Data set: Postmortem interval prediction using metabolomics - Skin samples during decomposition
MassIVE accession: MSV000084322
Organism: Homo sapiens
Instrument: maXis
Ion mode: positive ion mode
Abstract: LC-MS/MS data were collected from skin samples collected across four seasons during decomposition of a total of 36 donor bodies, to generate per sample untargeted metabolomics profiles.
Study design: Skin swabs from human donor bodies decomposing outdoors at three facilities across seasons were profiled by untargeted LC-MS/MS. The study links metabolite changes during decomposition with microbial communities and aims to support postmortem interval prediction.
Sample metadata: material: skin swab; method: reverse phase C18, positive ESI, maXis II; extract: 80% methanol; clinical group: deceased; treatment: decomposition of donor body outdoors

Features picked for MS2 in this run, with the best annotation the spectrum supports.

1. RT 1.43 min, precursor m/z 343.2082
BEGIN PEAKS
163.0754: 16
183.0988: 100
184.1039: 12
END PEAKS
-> The ion is C16H32NaO6+. (p = 0.97).
Fragment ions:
163.0754 = C10H11O2+
183.0988 = C8H16NaO3+

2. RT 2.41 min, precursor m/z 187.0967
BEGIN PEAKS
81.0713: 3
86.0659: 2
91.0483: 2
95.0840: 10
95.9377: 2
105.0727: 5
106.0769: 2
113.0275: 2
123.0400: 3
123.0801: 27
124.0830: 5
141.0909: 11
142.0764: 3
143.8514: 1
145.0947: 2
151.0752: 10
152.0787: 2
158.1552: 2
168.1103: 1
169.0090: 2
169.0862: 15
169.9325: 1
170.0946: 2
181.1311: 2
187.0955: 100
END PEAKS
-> C9H15O4+; most likely C9H14O4 as [M+H]+. No structure assigned. (p = 0.91).
Fragment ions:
81.0713 = C6H9+
95.0840 = C7H11+
123.0801 = C8H11O+
141.0909 = C8H13O2+
151.0752 = C9H11O2+
169.0862 = C9H13O3+
187.0955 = C9H15O4+ precursor

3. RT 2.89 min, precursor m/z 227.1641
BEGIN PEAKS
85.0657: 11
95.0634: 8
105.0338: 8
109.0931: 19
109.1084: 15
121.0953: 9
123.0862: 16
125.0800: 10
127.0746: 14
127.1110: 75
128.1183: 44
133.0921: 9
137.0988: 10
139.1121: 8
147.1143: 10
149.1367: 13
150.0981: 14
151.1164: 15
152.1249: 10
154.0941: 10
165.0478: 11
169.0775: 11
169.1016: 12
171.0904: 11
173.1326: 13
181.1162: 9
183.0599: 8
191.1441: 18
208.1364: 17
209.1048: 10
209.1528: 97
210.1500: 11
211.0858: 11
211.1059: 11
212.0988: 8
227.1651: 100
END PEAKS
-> The ion is C13H23O3+. (p = 0.94).
Ranked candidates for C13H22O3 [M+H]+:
Boscialin, CC(=O)C=CC1(O)C(C)CC(O)CC1(C)C: 14%
6-heptyl-2-hydroxy-6-methyl-2H-pyran-5-one, CCCCCCCC1(C)OC(O)C=CC1=O: 3%
something else: 83%
Fragment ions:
85.0657 = C5H9O+
105.0338 = C7H5O+
127.0746 = C7H11O2+
127.1110 = C8H15O+
139.1121 = C9H15O+
173.1326 = C13H17+
191.1441 = C13H19O+
209.1528 = C13H21O2+
227.1651 = C13H23O3+ precursor

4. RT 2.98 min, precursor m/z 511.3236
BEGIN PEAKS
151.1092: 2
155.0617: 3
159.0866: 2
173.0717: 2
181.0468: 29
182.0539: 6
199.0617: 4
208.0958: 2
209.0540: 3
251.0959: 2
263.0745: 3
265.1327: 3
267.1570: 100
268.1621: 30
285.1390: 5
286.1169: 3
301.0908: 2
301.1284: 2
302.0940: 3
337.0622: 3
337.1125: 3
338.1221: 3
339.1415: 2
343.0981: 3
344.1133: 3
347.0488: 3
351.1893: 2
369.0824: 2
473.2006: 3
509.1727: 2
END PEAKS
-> The ion is C26H48NaO8+. (p = 0.98).
Fragment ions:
181.0468 = C7H10NaO4+
199.0617 = C9H11O5+

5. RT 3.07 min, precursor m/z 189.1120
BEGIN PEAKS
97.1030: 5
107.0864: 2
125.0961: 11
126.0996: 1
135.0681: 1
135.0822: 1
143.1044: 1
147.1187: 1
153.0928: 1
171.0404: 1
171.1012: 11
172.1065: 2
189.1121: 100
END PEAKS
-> C9H16O4, seen as [M+H]+. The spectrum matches Azelaic acid, O=C(O)CCCCCCCC(=O)O (MSI level 2).
Fragment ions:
97.1030 = C7H13+
107.0864 = C8H11+
125.0961 = C8H13O+
135.0822 = C9H11O+
153.0928 = C9H13O2+
171.1012 = C9H15O3+
189.1121 = C9H17O4+ precursor

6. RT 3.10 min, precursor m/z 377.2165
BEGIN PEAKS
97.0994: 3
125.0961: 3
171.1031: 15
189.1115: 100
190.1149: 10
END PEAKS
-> The ion is C18H33O8+. (p = 1.00).
Fragment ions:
171.1031 = C9H15O3+
189.1115 = C9H17O4+

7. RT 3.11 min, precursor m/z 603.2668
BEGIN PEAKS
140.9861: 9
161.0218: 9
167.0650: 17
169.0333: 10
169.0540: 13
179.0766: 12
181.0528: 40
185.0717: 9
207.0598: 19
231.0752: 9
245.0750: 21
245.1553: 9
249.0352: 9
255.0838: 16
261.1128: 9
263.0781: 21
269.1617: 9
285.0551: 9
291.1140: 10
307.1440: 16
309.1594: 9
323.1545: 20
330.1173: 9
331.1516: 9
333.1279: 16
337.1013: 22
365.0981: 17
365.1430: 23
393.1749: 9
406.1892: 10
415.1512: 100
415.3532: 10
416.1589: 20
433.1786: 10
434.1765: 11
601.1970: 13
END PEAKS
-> No confident match or formula.

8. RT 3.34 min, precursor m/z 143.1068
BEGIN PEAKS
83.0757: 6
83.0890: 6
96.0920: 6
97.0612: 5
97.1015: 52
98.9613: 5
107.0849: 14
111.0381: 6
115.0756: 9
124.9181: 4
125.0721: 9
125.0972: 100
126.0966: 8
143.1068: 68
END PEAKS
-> C8H15O2+; most likely C8H14O2 as [M+H]+. No structure assigned. Class: Lactones. (p = 0.96).
Ranked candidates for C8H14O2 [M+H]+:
CCCC1CCCC(=O)O1: 28%
gamma-Octanolactone, CCCCC1CCC(=O)O1: 12%
something else: 60%
Fragment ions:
97.1015 = C7H13+
107.0849 = C8H11+
115.0756 = C6H11O2+
125.0972 = C8H13O+
143.1068 = C8H15O2+ precursor

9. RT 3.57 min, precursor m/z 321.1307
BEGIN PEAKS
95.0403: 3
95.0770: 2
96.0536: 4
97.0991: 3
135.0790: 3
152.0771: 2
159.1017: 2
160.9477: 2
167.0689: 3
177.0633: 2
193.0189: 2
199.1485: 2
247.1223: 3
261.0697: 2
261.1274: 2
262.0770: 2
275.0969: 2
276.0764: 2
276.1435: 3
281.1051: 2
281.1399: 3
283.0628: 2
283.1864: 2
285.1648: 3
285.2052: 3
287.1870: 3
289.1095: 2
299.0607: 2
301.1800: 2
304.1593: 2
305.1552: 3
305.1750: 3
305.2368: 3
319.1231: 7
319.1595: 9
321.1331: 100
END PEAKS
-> No confident match or formula.

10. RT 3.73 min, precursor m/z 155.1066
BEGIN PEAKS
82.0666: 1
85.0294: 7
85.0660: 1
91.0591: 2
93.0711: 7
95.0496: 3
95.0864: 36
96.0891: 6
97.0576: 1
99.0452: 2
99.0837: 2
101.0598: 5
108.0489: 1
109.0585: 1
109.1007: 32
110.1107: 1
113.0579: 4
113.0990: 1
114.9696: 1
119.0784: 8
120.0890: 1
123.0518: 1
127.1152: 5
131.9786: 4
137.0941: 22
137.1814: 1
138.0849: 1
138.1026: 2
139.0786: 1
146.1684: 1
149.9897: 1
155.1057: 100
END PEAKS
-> C9H15O2+; most likely C9H14O2 as [M+H]+. No structure assigned. (p = 0.96).
Ranked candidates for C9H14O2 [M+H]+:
Octahydrocoumarin, trans-(-)-, O=C1CCC2CCCCC2O1: 33%
5-pent-1-enyloxolan-2-one, CCCC=CC1CCC(=O)O1: 18%
5-(3-methylbut-1-enyl)oxolan-2-one, CC(C)C=CC1CCC(=O)O1: 5%
5-(2,2-dimethylcyclopropyl)oxolan-2-one, CC1(C)CC1C1CCC(=O)O1: 3%
something else: 41%
Fragment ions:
85.0294 = C4H5O2+
93.0711 = C7H9+
95.0496 = C6H7O+
95.0864 = C7H11+
99.0452 = C5H7O2+
101.0598 = C5H9O2+
109.1007 = C8H13+
155.1057 = C9H15O2+ precursor

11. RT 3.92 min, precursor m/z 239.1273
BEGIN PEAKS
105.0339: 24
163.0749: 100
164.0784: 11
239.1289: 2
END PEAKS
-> C13H19O4+; most likely C13H18O4 as [M+H]+. No structure assigned. (p = 1.00).
Ranked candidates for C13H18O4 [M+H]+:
1-(2-hydroxypropoxy)propan-2-yl benzoate, CC(O)COCC(C)OC(=O)c1ccccc1: 30%
3-(3-hydroxypropoxy)propyl benzoate, O=C(OCCCOCCCO)c1ccccc1: 12%
2-(2-hydroxypropoxy)propyl benzoate, CC(O)COC(C)COC(=O)c1ccccc1: 6%
1-(1-hydroxypropan-2-yloxy)propan-2-yl benzoate, CC(CO)OCC(C)OC(=O)c1ccccc1: 6%
2-(1-hydroxypropan-2-yloxy)propyl benzoate, CC(CO)OC(C)COC(=O)c1ccccc1: 3%
something else: 43%
Fragment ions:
105.0339 = C7H5O+
163.0749 = C10H11O2+
239.1289 = C13H19O4+ precursor

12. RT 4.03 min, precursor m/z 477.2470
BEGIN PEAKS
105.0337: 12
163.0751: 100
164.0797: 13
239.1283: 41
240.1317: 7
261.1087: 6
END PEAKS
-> The ion is C26H37O8+. (p = 0.99).
Ranked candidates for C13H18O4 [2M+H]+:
1-(2-hydroxypropoxy)propan-2-yl benzoate, CC(O)COCC(C)OC(=O)c1ccccc1: 30%
3-(3-hydroxypropoxy)propyl benzoate, O=C(OCCCOCCCO)c1ccccc1: 12%
1-(1-hydroxypropan-2-yloxy)propan-2-yl benzoate, CC(CO)OCC(C)OC(=O)c1ccccc1: 8%
2-(2-hydroxypropoxy)propyl benzoate, CC(O)COC(C)COC(=O)c1ccccc1: 7%
something else: 43%
Fragment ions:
105.0337 = C7H5O+
163.0751 = C10H11O2+
239.1283 = C13H19O4+

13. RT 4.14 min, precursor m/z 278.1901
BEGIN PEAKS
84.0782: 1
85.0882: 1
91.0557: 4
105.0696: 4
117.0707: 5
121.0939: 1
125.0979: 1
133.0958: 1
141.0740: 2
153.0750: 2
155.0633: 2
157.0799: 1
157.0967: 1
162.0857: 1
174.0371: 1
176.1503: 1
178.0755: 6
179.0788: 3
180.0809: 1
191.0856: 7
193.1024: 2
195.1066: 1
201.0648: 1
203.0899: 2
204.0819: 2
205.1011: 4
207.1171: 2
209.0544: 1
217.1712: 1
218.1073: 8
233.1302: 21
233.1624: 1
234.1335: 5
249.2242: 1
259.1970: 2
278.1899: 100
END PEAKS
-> The ion is C20H24N+. (p = 1.00).
Fragment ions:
91.0557 = C7H7+
105.0696 = C8H9+
117.0707 = C9H9+
191.0856 = C15H11+
193.1024 = C15H13+
205.1011 = C16H13+
207.1171 = C16H15+
233.1302 = C18H17+
278.1899 = C20H24N+ precursor

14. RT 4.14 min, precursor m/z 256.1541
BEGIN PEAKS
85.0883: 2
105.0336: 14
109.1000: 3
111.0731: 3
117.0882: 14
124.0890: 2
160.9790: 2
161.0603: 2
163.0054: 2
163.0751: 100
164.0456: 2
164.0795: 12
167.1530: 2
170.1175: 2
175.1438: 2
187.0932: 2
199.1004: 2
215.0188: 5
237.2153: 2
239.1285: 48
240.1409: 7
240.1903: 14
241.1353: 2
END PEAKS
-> C13H22NO4+; most likely C13H18O4 as [M+NH4]+. No structure assigned. Class: Benzene and substituted derivatives. (p = 0.95).
Fragment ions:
105.0336 = C7H5O+
163.0751 = C10H11O2+
239.1285 = C13H19O4+

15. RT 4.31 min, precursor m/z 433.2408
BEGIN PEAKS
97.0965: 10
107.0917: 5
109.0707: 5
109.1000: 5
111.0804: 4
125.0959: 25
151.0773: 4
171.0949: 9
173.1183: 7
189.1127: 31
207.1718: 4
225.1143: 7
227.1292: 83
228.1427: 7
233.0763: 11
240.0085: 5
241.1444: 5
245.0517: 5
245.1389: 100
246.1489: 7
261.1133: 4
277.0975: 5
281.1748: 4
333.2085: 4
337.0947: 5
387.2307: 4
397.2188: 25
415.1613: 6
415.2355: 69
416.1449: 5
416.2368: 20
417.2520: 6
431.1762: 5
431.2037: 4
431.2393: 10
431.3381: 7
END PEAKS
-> Best ion formula, uncertain: C21H37O9+.
Fragment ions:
109.1000 = C8H13+
125.0959 = C8H13O+
173.1183 = C9H17O3+
189.1127 = C9H17O4+
225.1143 = C12H17O4+
227.1292 = C12H19O4+
241.1444 = C13H21O4+
245.1389 = C12H21O5+
333.2085 = C20H29O4+
397.2188 = C21H33O7+
415.2355 = C21H35O8+

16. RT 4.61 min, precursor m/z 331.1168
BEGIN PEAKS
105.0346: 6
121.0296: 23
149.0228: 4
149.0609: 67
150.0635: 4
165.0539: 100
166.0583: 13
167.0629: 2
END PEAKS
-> C18H19O6+; most likely C18H18O6 as [M+H]+. No structure assigned. (p = 0.95).
Ranked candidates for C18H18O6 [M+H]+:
O=C(OCCOCCOC(=O)c1ccc(O)cc1)c1ccccc1 (in silico): 15%
O=C(OCCOCCOC(=O)c1ccccc1O)c1ccccc1 (in silico): 3%
something else: 82%
Fragment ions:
105.0346 = C7H5O+
121.0296 = C7H5O2+
149.0609 = C9H9O2+
165.0539 = C9H9O3+

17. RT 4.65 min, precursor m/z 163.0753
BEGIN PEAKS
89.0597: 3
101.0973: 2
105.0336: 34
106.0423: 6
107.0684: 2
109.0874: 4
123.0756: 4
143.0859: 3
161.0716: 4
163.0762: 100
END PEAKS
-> The ion is C10H11O2+. Possibly formed in the source. (p = 0.99).
Fragment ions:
105.0336 = C7H5O+

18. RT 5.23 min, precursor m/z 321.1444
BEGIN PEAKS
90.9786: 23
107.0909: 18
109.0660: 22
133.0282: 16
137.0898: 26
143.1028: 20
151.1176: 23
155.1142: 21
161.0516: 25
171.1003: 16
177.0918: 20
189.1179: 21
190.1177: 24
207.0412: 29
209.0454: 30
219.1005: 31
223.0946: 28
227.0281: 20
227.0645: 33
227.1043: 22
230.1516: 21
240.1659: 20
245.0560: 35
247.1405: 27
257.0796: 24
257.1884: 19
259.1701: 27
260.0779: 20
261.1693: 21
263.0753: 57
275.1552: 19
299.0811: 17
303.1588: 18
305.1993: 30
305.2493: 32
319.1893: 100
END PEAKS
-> No confident match or formula.
